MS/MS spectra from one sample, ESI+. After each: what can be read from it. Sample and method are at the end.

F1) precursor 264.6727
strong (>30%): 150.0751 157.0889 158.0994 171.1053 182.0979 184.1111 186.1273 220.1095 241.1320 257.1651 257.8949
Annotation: Unknown. tR 438 s.

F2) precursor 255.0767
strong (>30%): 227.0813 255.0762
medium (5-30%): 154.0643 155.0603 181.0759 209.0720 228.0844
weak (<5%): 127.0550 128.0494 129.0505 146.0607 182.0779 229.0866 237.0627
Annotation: Peaks explained: 227.0813 C13H11N2O2+, 209.0720 C13H9N2O+, 181.0759 C12H9N2+, 155.0603 C10H7N2+, 154.0643 C11H8N+, 127.0550 C10H7+. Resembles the [M+H]+ spectrum of 11-Hydroxycanthin-6-one (O=c1cccc2c1c1cc[nH]c3ccc(=O)n2c31, m/z 237.0659); the precursor differs by +H2O. That gives C14H11N2O3+. Most simply water added: a hydrated form, or a less dehydrated ion of the same compound, position undetermined. The link is tentative. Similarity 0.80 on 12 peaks. tR 438 s.

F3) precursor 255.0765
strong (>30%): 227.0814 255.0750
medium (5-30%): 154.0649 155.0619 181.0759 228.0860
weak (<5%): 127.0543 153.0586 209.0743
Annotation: Peaks explained: 227.0814 C13H11N2O2+, 181.0759 C12H9N2+, 154.0649 C11H8N+, 127.0543 C10H7+. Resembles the [M+H]+ spectrum of 11-Hydroxycanthin-6-one (O=c1cccc2c1c1cc[nH]c3ccc(=O)n2c31, m/z 237.0659); the precursor differs by +H2O. Ion formula C14H11N2O3+. Treat the relationship as a lead only. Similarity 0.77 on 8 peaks. tR 439 s.

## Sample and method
Acquired on: ESI-qQTOF Impact II
Run details: method: positive mode UPLC-MS/MS; run type: medium control; extract: ethyl acetate crude extract; medium: ISP2
Project: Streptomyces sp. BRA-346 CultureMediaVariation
